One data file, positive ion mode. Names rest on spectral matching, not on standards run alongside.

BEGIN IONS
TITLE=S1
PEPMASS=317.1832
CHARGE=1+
70.0656 13 C4H8N+
84.0447 10 C4H6NO+
84.0811 16 C5H10N+
86.0967 66 C5H12N+
87.0556 10 C3H7N2O+
96.0446 9 C5H6NO+
102.0553 17 C4H8NO2+
113.0714 18 C5H9N2O+
115.0506 11 C4H7N2O2+
116.0710 11 C5H10NO2+
124.0399 32 C6H6NO2+ (C7H19N3O3 lost)
129.1026 12 C6H13N2O+ (C7H12N2O4 lost)
132.1025 40 C6H14NO2+ (C7H11N3O3 lost)
141.0664 76 C6H9N2O2+ (C7H16N2O3 lost)
158.0928 100 C6H12N3O2+ (C7H13NO3 lost)
159.0768 37 C6H11N2O3+ (C7H14N2O2 lost)
169.0611 9 C7H9N2O3+ (C6H16N2O2 lost)
173.1288 20 C8H17N2O2+ (C5H8N2O3 lost)
186.0881 49 C7H12N3O3+ (C6H13NO2 lost)
187.0721 19 C7H11N2O4+ (C6H14N2O lost)
198.0882 10 C8H12N3O3+ (C5H13NO2 lost)
203.1400 15 C9H19N2O3+ (C4H6N2O2 lost)
211.0872 9
237.1241 17 C12H17N2O3+ (CH8N2O2 lost)
241.1186 10 C11H17N2O4+ (C2H8N2O lost)
283.1296 22
299.1039 9
301.1195 27
END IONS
C13H25N4O5+; most likely C13H24N4O5 as [M+H]+. No structure assigned. Class: Polypeptides. It comes off at 0.8 min.
Structure candidates for C13H24N4O5 [M+H]+, most likely first: Asn-Ala-Ile, CCC(C)C(NC(=O)C(C)NC(=O)C(N)CC(N)=O)C(=O)O, p=0.11; Asn-Ala-Leu, CC(C)CC(NC(=O)C(C)NC(=O)C(N)CC(N)=O)C(=O)O, p=0.11; something else, p=0.78

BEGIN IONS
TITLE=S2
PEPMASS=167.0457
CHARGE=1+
69.0704 2
84.9600 30
94.0290 3
102.9707 2
104.0134 3
112.0397 4
120.0813 32
121.0846 5
122.0242 7 C6H4NO2+ (CH3NO lost)
140.0349 99 C6H6NO3+ (HCN lost)
140.0711 4
141.0382 7
150.0554 3
167.0457 100 C7H7N2O3+ (precursor)
END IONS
C7H7N2O3+; most likely C7H6N2O3 as [M+H]+. No structure assigned. Class: Pyridines and derivatives. It comes off at 0.8 min.

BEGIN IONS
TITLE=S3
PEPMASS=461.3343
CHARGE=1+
55.0548 3
72.0812 98 C4H10N+
73.0845 3
86.0966 90 C5H12N+
87.1000 6
118.0865 2
132.1024 10 C6H14NO2+
185.1654 10 C10H21N2O+
231.1708 100 C11H23N2O3+
232.1744 13
END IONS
Ion formula C22H45N4O6+; adduct and structure open. It comes off at 0.9 min.

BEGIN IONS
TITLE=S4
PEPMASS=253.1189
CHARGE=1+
60.0450 61 C2H6NO+ (C10H11NO3 lost)
84.0811 5 C5H10N+ (C7H7NO4 lost)
87.0556 5 C3H7N2O+ (C9H10O3 lost)
120.0812 71 C8H10N+ (C4H7NO4 lost)
121.0845 7
131.0496 3 C9H7O+ (C3H10N2O3 lost)
140.0349 5
140.0688 19
144.0813 2 C10H10N+ (C2H7NO4 lost)
148.1126 15
149.0600 2 C9H9O2+ (C3H8N2O2 lost)
154.0843 16
162.0915 5 C10H12NO+ (C2H5NO3 lost)
166.0867 100 C9H12NO2+ (C3H5NO2 lost)
167.0902 10
175.1236 6
184.9308 2
195.1135 4 C10H15N2O2+ (C2H2O2 lost)
207.1135 24 C11H15N2O2+ (CH2O2 lost)
208.1167 2
208.1327 2
209.1293 2
235.1083 7 C12H15N2O3+ (H2O lost)
237.1237 3
253.1186 21 C12H17N2O4+ (precursor)
END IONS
C12H16N2O4, [M+H]+: Ser-phe or an isomer (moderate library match). NC(CO)C(=O)NC(Cc1ccccc1)C(=O)O. It comes off at 0.8 min.

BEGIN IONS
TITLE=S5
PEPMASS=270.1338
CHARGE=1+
56.0501 3 C3H6N+
58.0657 2 C3H8N+
70.0656 6 C4H8N+
72.0812 8 C4H10N+ (C9H10O5 lost)
74.0604 14 C3H8NO+ (C10H12O4 lost)
84.0811 8 C5H10N+ (C8H10O5 lost)
86.0967 5 C5H12N+ (C8H8O5 lost)
101.0236 3 C4H5O3+ (C9H15NO2 lost)
102.0916 30 C5H12NO+ (C8H8O4 lost)
110.0715 3
116.0710 19 C5H10NO2+ (C8H10O3 lost)
127.0396 3 C6H7O3+ (C7H13NO2 lost)
129.1028 5
140.0712 5 C7H10NO2+ (C6H10O3 lost)
151.0395 4 C8H7O3+ (C5H13NO2 lost)
154.0867 3 C8H12NO2+ (C5H8O3 lost)
163.0756 10 C10H11O2+ (C3H9NO3 lost)
165.0553 7 C9H9O3+ (C4H11NO2 lost)
181.0499 3 C9H9O4+ (C4H11NO lost)
183.0659 3 C9H11O4+ (C4H9NO lost)
193.0503 3 C10H9O4+ (C3H11NO lost)
224.1288 3 C12H18NO3+ (CH2O2 lost)
235.0606 5
251.1026 3
252.1235 7 C13H18NO4+ (H2O lost)
253.0706 3
253.1182 3
270.1340 100 C13H20NO5+ (precursor)
END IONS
Ion formula C13H20NO5+; adduct and structure open. It comes off at 1.0 min.

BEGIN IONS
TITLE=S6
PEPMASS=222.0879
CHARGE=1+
120.0812 2
124.0763 2
134.0606 100 C8H8NO+ (C2H4N2O2 lost)
135.0639 9
146.0640 10
160.1126 2
165.0552 28 C9H9O3+ (CH3N3 lost)
169.0501 2
176.1077 2
178.1235 2
200.9734 3
204.0775 41 C10H10N3O2+ (H2O lost)
205.0809 4
222.0879 90 C10H12N3O3+ (precursor)
END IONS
Ion formula C10H12N3O3+; adduct and structure open. It comes off at 0.8 min.
Structure candidates for C10H11N3O3 [M+H]+, most likely first: phorbatopsin B, NC1=NC(=O)C(C(O)c2ccc(O)cc2)N1, p=0.17; CN1C(=Cc2ccc(CO)o2)C(=O)N=C1N (in silico), p=0.03; something else, p=0.80

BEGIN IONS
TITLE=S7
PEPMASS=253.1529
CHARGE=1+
60.0449 50 C2H6NO+ (C9H16NNaO2 lost)
84.0810 4 C5H10N+ (C6H12NNaO3 lost)
87.0555 2
120.0812 64 C8H10N+ (C3H12NNaO3 lost)
121.0846 6
140.0349 2
140.0688 20 C5H11NNaO2+ (C6H11NO lost)
144.0814 2
148.1125 8 C10H14N+ (CH8NNaO3 lost)
149.0602 2
150.0917 3
154.0843 18 C6H13NNaO2+ (C5H9NO lost)
162.0918 3
166.0867 84 C9H12NO2+ (C2H10NNaO lost)
167.0899 9
175.1235 8 C11H15N2+ (H7NaO3 lost)
191.1186 2
195.1138 2
207.1134 20
208.1174 3
209.1288 2
222.1006 2
235.1083 4
237.1238 5
253.1529 100 C11H22N2NaO3+ (precursor)
END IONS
C11H22N2NaO3+; most likely C11H22N2O3 as [M+Na]+. No structure assigned. Class: Carboxylic acids and derivatives. It comes off at 0.9 min.
Structure candidates for C11H22N2O3 [M+Na]+, most likely first: ValylIsoleucine, CCC(C)C(NC(=O)C(N)C(C)C)C(=O)O, p=0.05; Valylleucine, CC(C)CC(NC(=O)C(N)C(C)C)C(=O)O, p=0.04; H-Ile-Val-OH, CCC(C)C(N)C(=O)NC(C(=O)O)C(C)C, p=0.03; Leucylvaline, CC(C)CC(N)C(=O)NC(C(=O)O)C(C)C, p=0.03; something else, p=0.85

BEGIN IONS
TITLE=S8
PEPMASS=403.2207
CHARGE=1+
70.0656 17 C4H8N+
72.0812 67 C4H10N+
84.0447 10 C4H6NO+
84.0810 13 C5H10N+
86.0967 100 C5H12N+
90.0553 14 C3H8NO2+
102.0553 28 C4H8NO2+
105.0662 10 C3H9N2O2+
116.0710 6 C5H10NO2+
118.0866 8 C5H12NO2+
132.1024 8 C6H14NO2+
141.0658 6 C6H9N2O2+
143.1184 12 C7H15N2O+
145.0611 7 C5H9N2O3+
155.0819 11 C7H11N2O2+
157.1340 37 C8H17N2O+
159.0767 13 C6H11N2O3+
169.0977 6 C8H13N2O2+
173.0925 37 C7H13N2O3+
185.1292 7 C9H17N2O2+
187.0717 8 C7H11N2O4+
189.1241 19 C8H17N2O3+
201.0879 62 C8H13N2O4+
203.1398 15 C9H19N2O3+
215.1033 20 C9H15N2O4+ (C8H16N2O3 lost)
216.0984 11 C8H14N3O4+ (C9H17NO3 lost)
231.1711 14 C11H23N2O3+ (C6H8N2O4 lost)
286.1410 7 C12H20N3O5+ (C5H11NO2 lost)
END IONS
C17H31N4O7+; most likely C17H30N4O7 as [M+H]+. No structure assigned. It comes off at 0.9 min.

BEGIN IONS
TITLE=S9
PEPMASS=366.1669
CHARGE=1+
60.0450 10 C2H6NO+
70.0655 23 C4H8N+
72.0812 23 C4H10N+
84.0810 28 C5H10N+
86.0967 25 C5H12N+
101.0711 10 C4H9N2O+
110.0716 31 C5H8N3+
116.0710 30 C5H10NO2+
120.0812 100 C8H10N+
121.0848 10
130.0505 15 C5H8NO3+
136.0765 10 C8H10NO+
148.0610 16 C5H10NO4+
191.1186 39 C11H15N2O+ (C6H9NO5 lost)
209.1402 10
219.1131 13 C12H15N2O2+ (C5H9NO4 lost)
221.1288 45 C12H17N2O2+ (C5H7NO4 lost)
223.1082 14 C11H15N2O3+ (C6H9NO3 lost)
223.1560 12
248.2110 8
248.9038 9
249.1241 20 C13H17N2O3+ (C4H7NO3 lost)
251.1512 14
306.1453 53 C15H20N3O4+ (C2H4O2 lost)
330.1451 10 C17H20N3O4+ (2 H2O lost)
347.1617 10
348.1563 26 C17H22N3O5+ (H2O lost)
366.1665 11 C17H24N3O6+ (precursor)
END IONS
C17H24N3O6+; most likely C17H23N3O6 as [M+H]+. No structure assigned. It comes off at 1.0 min.
Structure candidates for C17H23N3O6 [M+H]+, most likely first: Ala-Phe-Glu, CC(N)C(=O)NC(Cc1ccccc1)C(=O)NC(CCC(=O)O)C(=O)O, p=0.08; Phe-Ala-Glu, CC(NC(=O)C(N)Cc1ccccc1)C(=O)NC(CCC(=O)O)C(=O)O, p=0.08; something else, p=0.84

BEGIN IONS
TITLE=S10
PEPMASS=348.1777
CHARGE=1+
60.0449 30 C2H6NO+
70.0656 10 C4H8N+
72.0812 8 C4H10N+
74.0604 20 C3H8NO+
84.0448 7 C4H6NO+
84.0810 23 C5H10N+
86.0966 42 C5H12N+
102.0552 12 C4H8NO2+
110.0716 10 C5H8N3+
126.0554 36 C6H8NO2+
129.0663 12 C5H9N2O2+
129.1024 7 C6H13N2O+
130.0869 9 C6H12NO2+
132.1023 30 C6H14NO2+
144.0661 10 C6H10NO3+
154.0503 33 C7H8NO3+ (C7H18N2O4 lost)
167.0819 16 C8H11N2O2+ (C6H15NO5 lost)
171.0768 44 C7H11N2O3+ (C7H15NO4 lost)
172.0608 7 C7H10NO4+ (C7H16N2O3 lost)
173.1291 6 C8H17N2O2+ (C6H9NO5 lost)
189.0876 100 C7H13N2O4+ (C7H13NO3 lost)
190.0910 10
201.1238 6 C9H17N2O3+ (C5H9NO4 lost)
217.0823 74 C8H13N2O5+ (C6H13NO2 lost)
218.0857 9
243.1344 12 C11H19N2O4+ (C3H7NO3 lost)
279.1350 6
316.1877 9
END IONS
C14H26N3O7+; most likely C14H25N3O7 as [M+H]+. No structure assigned. It comes off at 0.9 min.

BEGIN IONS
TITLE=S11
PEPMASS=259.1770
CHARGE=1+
60.0562 6
70.0656 18 C4H8N+ (C7H15N3O3 lost)
72.0812 7 C4H10N+ (C7H13N3O3 lost)
83.0607 3 C4H7N2+ (C7H16N2O3 lost)
84.0811 7 C5H10N+ (C6H13N3O3 lost)
86.0967 24 C5H12N+ (C6H11N3O3 lost)
101.0712 4 C4H9N2O+ (C7H14N2O2 lost)
102.0916 3 C5H12NO+ (C6H11N3O2 lost)
112.0872 7 C5H10N3+ (C6H13NO3 lost)
113.0713 5 C5H9N2O+ (C6H14N2O2 lost)
114.1029 4 C5H12N3+ (C6H11NO3 lost)
115.0870 13 C5H11N2O+ (C6H12N2O2 lost)
116.0710 12 C5H10NO2+ (C6H13N3O lost)
130.0869 3 C6H12NO2+ (C5H11N3O lost)
130.0981 3 C5H12N3O+ (C6H11NO2 lost)
132.1025 8 C6H14NO2+ (C5H9N3O lost)
136.0764 4 C8H10NO+ (C3H13N3O2 lost)
156.1387 3 C9H18NO+ (C2H5N3O2 lost)
158.0928 36 C6H12N3O2+ (C5H11NO lost)
159.0962 3
175.1196 29 C6H15N4O2+ (C5H8O lost)
183.1135 5 C9H15N2O2+ (C2H8N2O lost)
199.1449 8 C10H19N2O2+ (CH4N2O lost)
200.1290 18 C10H18NO3+ (CH5N3 lost)
241.1665 3 C11H21N4O2+ (H2O lost)
242.1504 25 C11H20N3O3+ (NH3 lost)
243.1346 4
259.1771 100 C11H23N4O3+ (precursor)
END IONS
C11H23N4O3+; most likely C11H22N4O3 as [M+H]+. No structure assigned. It comes off at 0.9 min.

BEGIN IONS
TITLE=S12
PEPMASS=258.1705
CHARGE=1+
58.0657 58 C3H8N+
70.0656 18 C4H8N+ (C9H16O4 lost)
72.0813 16 C4H10N+ (C9H14O4 lost)
84.0812 13 C5H10N+ (C8H14O4 lost)
86.0967 38 C5H12N+ (C8H12O4 lost)
100.0761 6 C5H10NO+ (C8H14O3 lost)
101.0604 5 C5H9O2+ (C8H15NO2 lost)
107.0496 6 C7H7O+ (C6H17NO3 lost)
116.0712 15 C5H10NO2+ (C8H14O2 lost)
123.1173 22 C9H15+ (C4H9NO4 lost)
129.0666 9
129.1029 10
132.1024 19 C6H14NO2+ (C7H10O2 lost)
143.1186 9
152.0572 34
158.0927 18
168.1025 9 C9H14NO2+ (C4H10O2 lost)
175.1198 16
189.1244 12
199.1093 5
199.1450 8
200.1292 10 C10H18NO3+ (C3H6O lost)
214.0542 5
214.1080 7 C10H16NO4+ (C3H8 lost)
216.1025 5
224.0926 14
242.1508 14
258.1705 100 C13H24NO4+ (precursor)
END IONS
C13H24NO4+; most likely C13H23NO4 as [M+H]+. No structure assigned. It comes off at 1.0 min.
Structure candidates for C13H23NO4 [M+H]+, most likely first: 4-oxo-4-(2,2,6,6-tetramethylpiperidin-4-yl)oxybutanoic acid, CC1(C)CC(OC(=O)CCC(=O)O)CC(C)(C)N1, p=0.41; COC(=O)CC(=O)OC1CC(C)(C)NC(C)(C)C1, p=0.03; something else, p=0.56

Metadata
Organism: Homo sapiens
Mass spectrometer: Q Exactive
This injection: method: Q Exactive, C18 reverse phase, positive mode; material form: aqueous; material: feces; extract: methanol-water (1:1); treatment: omnivore diet
Title: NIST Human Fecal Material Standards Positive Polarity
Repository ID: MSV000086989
